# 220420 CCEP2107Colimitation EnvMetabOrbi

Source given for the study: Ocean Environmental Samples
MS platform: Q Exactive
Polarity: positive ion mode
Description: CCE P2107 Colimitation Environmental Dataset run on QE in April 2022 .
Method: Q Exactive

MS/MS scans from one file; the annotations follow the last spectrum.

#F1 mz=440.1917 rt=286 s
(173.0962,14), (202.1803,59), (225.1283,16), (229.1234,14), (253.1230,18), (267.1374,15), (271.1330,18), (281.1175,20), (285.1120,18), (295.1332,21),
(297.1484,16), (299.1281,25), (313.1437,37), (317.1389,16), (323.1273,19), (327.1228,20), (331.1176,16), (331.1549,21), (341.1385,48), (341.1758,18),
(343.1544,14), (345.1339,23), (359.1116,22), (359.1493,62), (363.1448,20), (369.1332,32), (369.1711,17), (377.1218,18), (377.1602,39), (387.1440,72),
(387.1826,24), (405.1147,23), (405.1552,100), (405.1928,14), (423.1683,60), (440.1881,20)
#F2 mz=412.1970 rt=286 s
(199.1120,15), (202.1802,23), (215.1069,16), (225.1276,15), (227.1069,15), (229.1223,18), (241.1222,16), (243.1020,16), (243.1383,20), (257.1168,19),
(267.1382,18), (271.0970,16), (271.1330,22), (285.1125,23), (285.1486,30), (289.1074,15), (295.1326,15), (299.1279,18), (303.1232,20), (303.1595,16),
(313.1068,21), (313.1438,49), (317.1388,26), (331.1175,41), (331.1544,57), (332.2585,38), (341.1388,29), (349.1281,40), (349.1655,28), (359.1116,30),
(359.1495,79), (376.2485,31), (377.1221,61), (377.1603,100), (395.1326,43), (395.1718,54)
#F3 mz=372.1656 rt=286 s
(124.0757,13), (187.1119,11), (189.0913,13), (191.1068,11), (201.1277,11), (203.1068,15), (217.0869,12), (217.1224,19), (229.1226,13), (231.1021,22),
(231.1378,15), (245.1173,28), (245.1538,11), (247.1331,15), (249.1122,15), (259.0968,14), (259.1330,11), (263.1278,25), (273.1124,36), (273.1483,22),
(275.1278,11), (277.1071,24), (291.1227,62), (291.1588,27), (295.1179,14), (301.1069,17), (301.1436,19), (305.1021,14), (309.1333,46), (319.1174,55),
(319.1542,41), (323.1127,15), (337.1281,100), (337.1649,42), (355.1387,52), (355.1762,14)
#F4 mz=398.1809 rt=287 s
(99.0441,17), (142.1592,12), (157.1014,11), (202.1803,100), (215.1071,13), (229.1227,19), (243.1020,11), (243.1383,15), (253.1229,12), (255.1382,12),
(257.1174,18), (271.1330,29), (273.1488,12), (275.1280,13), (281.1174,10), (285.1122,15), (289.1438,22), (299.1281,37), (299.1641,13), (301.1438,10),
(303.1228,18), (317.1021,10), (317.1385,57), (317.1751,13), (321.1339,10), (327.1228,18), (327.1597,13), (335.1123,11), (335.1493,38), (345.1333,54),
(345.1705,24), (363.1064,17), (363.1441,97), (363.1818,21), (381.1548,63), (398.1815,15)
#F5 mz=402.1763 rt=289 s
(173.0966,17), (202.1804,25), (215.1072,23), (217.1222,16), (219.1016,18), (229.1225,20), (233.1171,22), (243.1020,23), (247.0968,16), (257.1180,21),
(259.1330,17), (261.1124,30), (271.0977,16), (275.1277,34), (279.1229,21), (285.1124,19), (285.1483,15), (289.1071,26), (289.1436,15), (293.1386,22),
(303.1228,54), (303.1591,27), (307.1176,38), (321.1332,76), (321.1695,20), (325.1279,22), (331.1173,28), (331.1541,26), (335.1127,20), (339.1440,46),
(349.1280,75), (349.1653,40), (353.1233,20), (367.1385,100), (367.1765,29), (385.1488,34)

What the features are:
F1 (440.1917): The ion is C21H30NO9+.
Assigned peaks: m/z 440.1881 precursor | m/z 405.1552 C21H25O8+ | m/z 387.1440 C21H23O7+ | m/z 377.1602 C20H25O7+ | m/z 369.1332 C21H21O6+ | m/z 363.1448 C19H23O7+ | m/z 359.1493 C20H23O6+ | m/z 345.1339 C19H21O6+ | m/z 343.1544 C20H23O5+ | m/z 341.1385 C20H21O5+ | m/z 331.1549 C19H23O5+ | m/z 331.1176 C18H19O6+ | m/z 327.1228 C19H19O5+ | m/z 323.1273 C20H19O4+ | m/z 317.1389 C18H21O5+ | m/z 313.1437 C19H21O4+ | m/z 299.1281 C18H19O4+ | m/z 297.1484 C19H21O3+ | m/z 295.1332 C19H19O3+ | m/z 281.1175 C18H17O3+ | m/z 271.1330 C17H19O3+ | m/z 267.1374 C18H19O2+ | m/z 229.1234 C15H17O2+ | m/z 225.1283 C16H17O+ | m/z 202.1803 C11H24NO2+ | m/z 173.0962 C12H13O+
F2 (412.1970): The ion is C20H30NO8+.
Assigned peaks: m/z 377.1603 C20H25O7+ | m/z 359.1495 C20H23O6+ | m/z 349.1655 C19H25O6+ | m/z 349.1281 C18H21O7+ | m/z 341.1388 C20H21O5+ | m/z 331.1544 C19H23O5+ | m/z 331.1175 C18H19O6+ | m/z 317.1388 C18H21O5+ | m/z 313.1438 C19H21O4+ | m/z 313.1068 C18H17O5+ | m/z 303.1595 C18H23O4+ | m/z 303.1232 C17H19O5+ | m/z 299.1279 C18H19O4+ | m/z 295.1326 C19H19O3+ | m/z 285.1486 C18H21O3+ | m/z 285.1125 C17H17O4+ | m/z 271.1330 C17H19O3+ | m/z 267.1382 C18H19O2+ | m/z 243.1383 C16H19O2+ | m/z 229.1223 C15H17O2+ | m/z 225.1276 C16H17O+ | m/z 215.1069 C14H15O2+ | m/z 202.1802 C11H24NO2+ | m/z 199.1120 C14H15O+
F3 (372.1656): Ion C17H26NO8+, likely [M+NH4]+ of C17H22O8; structure open.
Assigned peaks: m/z 355.1387 C17H23O8+ | m/z 337.1281 C17H21O7+ | m/z 323.1127 C16H19O7+ | m/z 319.1174 C17H19O6+ | m/z 309.1333 C16H21O6+ | m/z 305.1021 C16H17O6+ | m/z 301.1069 C17H17O5+ | m/z 295.1179 C15H19O6+ | m/z 291.1227 C16H19O5+ | m/z 277.1071 C15H17O5+ | m/z 275.1278 C16H19O4+ | m/z 273.1124 C16H17O4+ | m/z 263.1278 C15H19O4+ | m/z 259.1330 C16H19O3+ | m/z 259.0968 C15H15O4+ | m/z 249.1122 C14H17O4+ | m/z 247.1331 C15H19O3+ | m/z 245.1538 C16H21O2+ | m/z 245.1173 C15H17O3+ | m/z 231.1378 C15H19O2+ | m/z 231.1021 C14H15O3+ | m/z 229.1226 C15H17O2+ | m/z 217.1224 C14H17O2+ | m/z 203.1068 C13H15O2+ | m/z 201.1277 C14H17O+ | m/z 191.1068 C12H15O2+ | m/z 189.0913 C12H13O2+ | m/z 187.1119 C13H15O+
F4 (398.1809): The ion is C19H28NO8+.
Assigned peaks: m/z 398.1815 precursor | m/z 381.1548 C19H25O8+ | m/z 363.1441 C19H23O7+ | m/z 345.1333 C19H21O6+ | m/z 335.1493 C18H23O6+ | m/z 335.1123 C17H19O7+ | m/z 327.1228 C19H19O5+ | m/z 321.1339 C17H21O6+ | m/z 317.1385 C18H21O5+ | m/z 317.1021 C17H17O6+ | m/z 303.1228 C17H19O5+ | m/z 301.1438 C18H21O4+ | m/z 299.1281 C18H19O4+ | m/z 289.1438 C17H21O4+ | m/z 285.1122 C17H17O4+ | m/z 281.1174 C18H17O3+ | m/z 275.1280 C16H19O4+ | m/z 273.1488 C17H21O3+ | m/z 271.1330 C17H19O3+ | m/z 257.1174 C16H17O3+ | m/z 255.1382 C17H19O2+ | m/z 253.1229 C17H17O2+ | m/z 243.1383 C16H19O2+ | m/z 229.1227 C15H17O2+ | m/z 215.1071 C14H15O2+ | m/z 202.1803 C11H24NO2+ | m/z 157.1014 C12H13+ | m/z 99.0441 C5H7O2+
F5 (402.1763): The ion is C18H28NO9+.
Assigned peaks: m/z 385.1488 C18H25O9+ | m/z 367.1385 C18H23O8+ | m/z 353.1233 C17H21O8+ | m/z 349.1280 C18H21O7+ | m/z 339.1440 C17H23O7+ | m/z 335.1127 C17H19O7+ | m/z 331.1173 C18H19O6+ | m/z 325.1279 C16H21O7+ | m/z 321.1332 C17H21O6+ | m/z 307.1176 C16H19O6+ | m/z 303.1228 C17H19O5+ | m/z 293.1386 C16H21O5+ | m/z 289.1436 C17H21O4+ | m/z 289.1071 C16H17O5+ | m/z 285.1124 C17H17O4+ | m/z 279.1229 C15H19O5+ | m/z 275.1277 C16H19O4+ | m/z 271.0977 C16H15O4+ | m/z 261.1124 C15H17O4+ | m/z 259.1330 C16H19O3+ | m/z 257.1180 C16H17O3+ | m/z 243.1020 C15H15O3+ | m/z 233.1171 C14H17O3+ | m/z 229.1225 C15H17O2+ | m/z 219.1016 C13H15O3+ | m/z 217.1222 C14H17O2+ | m/z 215.1072 C14H15O2+ | m/z 202.1804 C11H24NO2+ | m/z 173.0966 C12H13O+
